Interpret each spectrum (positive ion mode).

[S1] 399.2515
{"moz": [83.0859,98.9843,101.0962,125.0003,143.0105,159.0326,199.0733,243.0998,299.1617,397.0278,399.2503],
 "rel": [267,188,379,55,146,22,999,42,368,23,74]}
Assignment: Main product ions: 199.0733 C6H16O5P+, 101.0962 C6H13O+. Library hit: Tri(butoxyethyl)phosphate; C18H39O7P; [M+H]+; CCCCOCCOP(=O)(OCCOCCCC)OCCOCCCC. A positional isomer or stereoisomer could give the same spectrum. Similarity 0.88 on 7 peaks. Retention time: 5.2 min.

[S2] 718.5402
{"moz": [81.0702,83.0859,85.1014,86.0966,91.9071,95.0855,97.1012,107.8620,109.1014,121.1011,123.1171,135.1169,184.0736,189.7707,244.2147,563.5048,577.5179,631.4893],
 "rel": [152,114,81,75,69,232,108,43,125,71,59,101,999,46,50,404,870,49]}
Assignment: Main product ions: 577.5179 C37H69O4+, 563.5048 C36H67O4+, 184.0736 C5H15NO4P+. The ion is best explained as C39H77NO8P+. Retention time: 5.9 min.

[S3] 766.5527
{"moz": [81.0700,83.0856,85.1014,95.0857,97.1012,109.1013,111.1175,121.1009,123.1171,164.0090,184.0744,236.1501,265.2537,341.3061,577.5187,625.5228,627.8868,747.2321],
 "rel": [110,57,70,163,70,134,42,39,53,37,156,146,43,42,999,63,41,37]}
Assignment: Peaks explained: 577.5187 C37H69O4+, 236.1501 C10H22NO5+, 184.0744 C5H15NO4P+, 95.0857 C7H11+. Ion C40H81NO10P+, likely [M+NH4]+ of C40H77O10P; structure open. (p = 0.95). Retention time: 5.9 min.

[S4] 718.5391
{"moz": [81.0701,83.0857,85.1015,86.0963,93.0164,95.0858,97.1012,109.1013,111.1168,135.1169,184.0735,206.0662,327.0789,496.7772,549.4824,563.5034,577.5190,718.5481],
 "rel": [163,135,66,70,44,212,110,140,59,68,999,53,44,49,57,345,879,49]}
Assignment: Fragment formulas: 577.5190 C37H69O4+, 563.5034 C36H67O4+, 184.0735 C5H15NO4P+, 109.1013 C8H13+, 95.0858 C7H11+, 81.0701 C6H9+. Precursor ion composition C39H77NO8P+; no structure assigned. Retention time: 6.1 min.

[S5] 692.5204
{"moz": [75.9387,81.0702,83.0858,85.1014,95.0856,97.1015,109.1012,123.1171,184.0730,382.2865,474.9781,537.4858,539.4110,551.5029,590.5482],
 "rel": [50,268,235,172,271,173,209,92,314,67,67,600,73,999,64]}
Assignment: Peaks explained: 551.5029 C35H67O4+, 537.4858 C34H65O4+. Composition C37H75NO8P+; not identified further. Class: Glycerophospholipids. (p = 0.98). Retention time: 6.2 min.

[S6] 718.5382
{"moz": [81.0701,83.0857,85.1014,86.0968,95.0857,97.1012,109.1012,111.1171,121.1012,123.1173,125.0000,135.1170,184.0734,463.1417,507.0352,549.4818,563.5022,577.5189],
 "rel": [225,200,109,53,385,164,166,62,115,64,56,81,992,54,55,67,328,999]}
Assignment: Fragment formulas: 577.5189 C37H69O4+, 184.0734 C5H15NO4P+, 95.0857 C7H11+. Composition C39H77NO8P+; not identified further. (p = 1.00). Retention time: 6.3 min.

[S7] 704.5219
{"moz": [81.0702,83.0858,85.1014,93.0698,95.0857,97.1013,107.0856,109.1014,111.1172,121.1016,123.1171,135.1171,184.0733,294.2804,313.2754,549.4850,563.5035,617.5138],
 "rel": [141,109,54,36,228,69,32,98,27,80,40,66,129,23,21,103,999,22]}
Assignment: Assigned ions: 563.5035 C36H67O4+, 95.0857 C7H11+, 81.0702 C6H9+. Composition C38H75NO8P+; not identified further. Class: Glycerophospholipids. (p = 1.00). Retention time: 6.3 min.

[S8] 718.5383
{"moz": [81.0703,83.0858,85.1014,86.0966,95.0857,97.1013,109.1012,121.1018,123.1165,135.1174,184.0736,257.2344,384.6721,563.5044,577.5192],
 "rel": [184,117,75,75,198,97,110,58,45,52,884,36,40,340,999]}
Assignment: Assigned ions: 577.5192 C37H69O4+, 563.5044 C36H67O4+, 184.0736 C5H15NO4P+. Composition C39H77NO8P+; not identified further. Class: Glycerophospholipids. (p = 1.00). Retention time: 6.4 min.

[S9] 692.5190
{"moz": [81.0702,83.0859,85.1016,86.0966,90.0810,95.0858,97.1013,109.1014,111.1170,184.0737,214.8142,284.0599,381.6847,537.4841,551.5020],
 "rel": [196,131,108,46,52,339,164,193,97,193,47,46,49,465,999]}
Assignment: Main product ions: 551.5020 C35H67O4+, 109.1014 C8H13+, 95.0858 C7H11+, 81.0702 C6H9+. Composition C37H75NO8P+; not identified further. (p = 0.98). Retention time: 6.4 min.

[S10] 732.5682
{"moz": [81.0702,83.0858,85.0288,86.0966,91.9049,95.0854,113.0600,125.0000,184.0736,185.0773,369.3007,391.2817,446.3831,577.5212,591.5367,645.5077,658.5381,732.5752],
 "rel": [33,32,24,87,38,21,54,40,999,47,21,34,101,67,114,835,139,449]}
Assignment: Unassigned. Retention time: 6.5 min.

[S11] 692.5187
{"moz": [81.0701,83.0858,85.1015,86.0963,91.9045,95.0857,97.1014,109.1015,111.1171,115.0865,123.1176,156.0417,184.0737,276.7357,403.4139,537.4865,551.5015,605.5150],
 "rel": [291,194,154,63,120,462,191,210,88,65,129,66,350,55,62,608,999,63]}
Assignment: Composition C37H75NO8P+; not identified further. (p = 0.98). Retention time: 6.5 min.

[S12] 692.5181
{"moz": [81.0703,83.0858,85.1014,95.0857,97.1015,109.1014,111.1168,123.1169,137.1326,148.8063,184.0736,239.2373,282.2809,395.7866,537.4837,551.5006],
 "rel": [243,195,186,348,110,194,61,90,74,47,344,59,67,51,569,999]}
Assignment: Fragments: 551.5006 C35H67O4+, 184.0736 C5H15NO4P+, 95.0857 C7H11+. Composition C37H75NO8P+; not identified further. (p = 0.98). Retention time: 6.6 min.

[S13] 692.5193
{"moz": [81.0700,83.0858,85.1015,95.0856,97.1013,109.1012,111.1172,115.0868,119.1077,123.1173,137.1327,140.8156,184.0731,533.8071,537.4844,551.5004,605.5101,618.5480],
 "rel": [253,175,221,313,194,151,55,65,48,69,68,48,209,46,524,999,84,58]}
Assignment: Main product ions: 551.5004 C35H67O4+, 184.0731 C5H15NO4P+, 97.1013 C7H13+, 95.0856 C7H11+, 85.1015 C6H13+, 81.0700 C6H9+. Composition C37H75NO8P+; not identified further. (p = 0.98). Retention time: 6.7 min.

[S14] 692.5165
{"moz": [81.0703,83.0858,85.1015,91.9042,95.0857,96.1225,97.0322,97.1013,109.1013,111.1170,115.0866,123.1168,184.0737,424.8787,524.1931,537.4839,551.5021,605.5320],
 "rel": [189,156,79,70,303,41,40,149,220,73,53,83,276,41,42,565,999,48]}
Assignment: Peaks explained: 551.5021 C35H67O4+, 95.0857 C7H11+. Composition C37H75NO8P+; not identified further. (p = 0.98). Retention time: 6.7 min.

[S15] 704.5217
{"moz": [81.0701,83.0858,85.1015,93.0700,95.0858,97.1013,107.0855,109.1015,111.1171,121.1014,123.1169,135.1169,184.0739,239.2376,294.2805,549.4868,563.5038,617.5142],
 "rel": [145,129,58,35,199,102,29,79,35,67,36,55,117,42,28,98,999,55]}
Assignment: Fragments: 563.5038 C36H67O4+, 95.0858 C7H11+, 83.0858 C6H11+, 81.0701 C6H9+. Composition C38H75NO8P+; not identified further. Class: Glycerophospholipids. (p = 1.00). Retention time: 6.8 min.

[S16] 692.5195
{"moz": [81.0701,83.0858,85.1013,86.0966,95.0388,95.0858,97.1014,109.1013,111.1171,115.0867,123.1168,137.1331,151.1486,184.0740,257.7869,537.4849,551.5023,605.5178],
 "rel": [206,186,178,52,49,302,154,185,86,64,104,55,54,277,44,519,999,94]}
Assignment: Peaks explained: 551.5023 C35H67O4+, 537.4849 C34H65O4+, 184.0740 C5H15NO4P+, 95.0858 C7H11+. Composition C37H75NO8P+; not identified further. Class: Glycerophospholipids. (p = 0.98). Retention time: 6.8 min.

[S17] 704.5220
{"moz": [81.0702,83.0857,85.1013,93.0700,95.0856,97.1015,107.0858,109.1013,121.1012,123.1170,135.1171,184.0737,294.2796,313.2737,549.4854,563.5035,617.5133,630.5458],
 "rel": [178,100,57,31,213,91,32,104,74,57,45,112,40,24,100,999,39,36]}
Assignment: Assigned ions: 563.5035 C36H67O4+, 95.0856 C7H11+. Composition C38H75NO8P+; not identified further. (p = 1.00). Retention time: 6.8 min.

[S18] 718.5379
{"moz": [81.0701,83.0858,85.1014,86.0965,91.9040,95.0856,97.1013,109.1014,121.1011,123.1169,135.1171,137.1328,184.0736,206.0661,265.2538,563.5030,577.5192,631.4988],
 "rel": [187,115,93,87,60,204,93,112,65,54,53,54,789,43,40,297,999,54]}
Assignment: Fragments: 577.5192 C37H69O4+, 563.5030 C36H67O4+, 184.0736 C5H15NO4P+. Composition C39H77NO8P+; not identified further. (p = 1.00). Retention time: 6.9 min.

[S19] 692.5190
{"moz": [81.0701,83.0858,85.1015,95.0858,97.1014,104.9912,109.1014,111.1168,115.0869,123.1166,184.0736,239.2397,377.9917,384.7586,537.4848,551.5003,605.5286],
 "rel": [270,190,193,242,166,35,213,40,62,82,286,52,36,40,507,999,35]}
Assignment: Fragment formulas: 551.5003 C35H67O4+, 537.4848 C34H65O4+, 184.0736 C5H15NO4P+. Composition C37H75NO8P+; not identified further. (p = 0.98). Retention time: 6.9 min.

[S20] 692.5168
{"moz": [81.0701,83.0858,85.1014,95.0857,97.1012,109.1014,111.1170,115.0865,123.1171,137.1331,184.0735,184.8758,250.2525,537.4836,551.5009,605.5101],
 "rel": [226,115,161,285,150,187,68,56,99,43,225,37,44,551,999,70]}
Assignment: Peaks explained: 551.5009 C35H67O4+, 95.0857 C7H11+, 81.0701 C6H9+. Composition C37H75NO8P+; not identified further. Class: Glycerophospholipids. (p = 0.98). Retention time: 6.9 min.

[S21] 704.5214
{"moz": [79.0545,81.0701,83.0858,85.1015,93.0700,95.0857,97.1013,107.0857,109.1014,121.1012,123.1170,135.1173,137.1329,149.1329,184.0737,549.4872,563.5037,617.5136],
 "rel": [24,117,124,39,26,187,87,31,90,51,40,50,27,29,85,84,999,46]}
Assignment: Fragment formulas: 563.5037 C36H67O4+, 95.0857 C7H11+. Composition C38H75NO8P+; not identified further. (p = 1.00). Retention time: 6.9 min.

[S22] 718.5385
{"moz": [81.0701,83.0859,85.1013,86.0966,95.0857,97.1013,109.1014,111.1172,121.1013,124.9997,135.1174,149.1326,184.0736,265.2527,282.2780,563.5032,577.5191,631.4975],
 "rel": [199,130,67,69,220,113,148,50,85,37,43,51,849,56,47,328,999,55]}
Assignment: Fragment formulas: 577.5191 C37H69O4+, 184.0736 C5H15NO4P+. Composition C39H77NO8P+; not identified further. (p = 1.00). Retention time: 6.9 min.

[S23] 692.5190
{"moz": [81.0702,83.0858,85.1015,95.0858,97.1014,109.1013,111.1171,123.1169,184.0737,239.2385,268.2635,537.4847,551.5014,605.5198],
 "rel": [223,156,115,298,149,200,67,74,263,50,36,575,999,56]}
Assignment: Composition C37H75NO8P+; not identified further. Class: Glycerophospholipids. (p = 0.98). Retention time: 7.0 min.

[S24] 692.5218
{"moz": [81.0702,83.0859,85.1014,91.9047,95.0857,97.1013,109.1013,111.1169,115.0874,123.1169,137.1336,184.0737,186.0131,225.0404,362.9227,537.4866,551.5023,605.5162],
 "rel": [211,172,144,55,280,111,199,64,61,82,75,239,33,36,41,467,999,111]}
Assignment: Peaks explained: 551.5023 C35H67O4+, 537.4866 C34H65O4+, 184.0737 C5H15NO4P+, 109.1013 C8H13+, 95.0857 C7H11+, 81.0702 C6H9+. Composition C37H75NO8P+; not identified further. (p = 0.98). Retention time: 7.0 min.

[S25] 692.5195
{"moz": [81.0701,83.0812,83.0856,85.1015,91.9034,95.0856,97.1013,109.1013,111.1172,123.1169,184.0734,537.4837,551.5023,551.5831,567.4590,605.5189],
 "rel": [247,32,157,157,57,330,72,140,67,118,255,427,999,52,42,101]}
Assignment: Assigned ions: 551.5023 C35H67O4+, 184.0734 C5H15NO4P+, 95.0856 C7H11+. Composition C37H75NO8P+; not identified further. (p = 0.98). Retention time: 7.0 min.

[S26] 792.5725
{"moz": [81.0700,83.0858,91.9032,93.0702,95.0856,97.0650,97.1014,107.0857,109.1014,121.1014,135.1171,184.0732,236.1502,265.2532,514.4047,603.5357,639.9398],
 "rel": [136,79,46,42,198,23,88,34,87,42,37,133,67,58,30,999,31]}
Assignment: Assigned ions: 603.5357 C39H71O4+, 97.1014 C7H13+, 95.0856 C7H11+, 81.0700 C6H9+. PG 36:2, C42H79O10P, [M+NH4]+; phosphatidylglycerol (or its isomer BMP) by its class-specific fragments. Sum composition; the individual chains are not resolved. Retention time: 7.1 min.

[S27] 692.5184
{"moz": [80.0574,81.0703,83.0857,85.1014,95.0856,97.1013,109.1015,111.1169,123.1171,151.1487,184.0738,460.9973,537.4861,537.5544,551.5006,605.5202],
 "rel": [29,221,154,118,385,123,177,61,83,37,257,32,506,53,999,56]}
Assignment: Fragments: 551.5006 C35H67O4+, 537.4861 C34H65O4+. Composition C37H75NO8P+; not identified further. Class: Glycerophospholipids. (p = 0.98). Retention time: 7.1 min.

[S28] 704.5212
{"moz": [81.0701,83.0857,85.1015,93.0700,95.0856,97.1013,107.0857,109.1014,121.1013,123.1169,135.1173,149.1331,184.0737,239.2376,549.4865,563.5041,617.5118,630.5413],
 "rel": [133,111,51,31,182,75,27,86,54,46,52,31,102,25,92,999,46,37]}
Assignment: Composition C38H75NO8P+; not identified further. (p = 1.00). Retention time: 7.1 min.

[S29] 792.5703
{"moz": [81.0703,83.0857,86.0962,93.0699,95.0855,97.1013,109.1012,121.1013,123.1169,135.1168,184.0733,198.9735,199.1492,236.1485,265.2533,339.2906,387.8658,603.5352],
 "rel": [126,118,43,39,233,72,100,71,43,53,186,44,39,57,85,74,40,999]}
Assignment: Ion C42H83NO10P+, likely [M+NH4]+ of C42H79O10P; structure open. (p = 0.96). Retention time: 7.1 min.

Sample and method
Instrument: Q Exactive
Study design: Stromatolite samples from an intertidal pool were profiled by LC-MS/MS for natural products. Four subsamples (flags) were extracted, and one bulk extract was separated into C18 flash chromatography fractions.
This injection: run type: blank
Data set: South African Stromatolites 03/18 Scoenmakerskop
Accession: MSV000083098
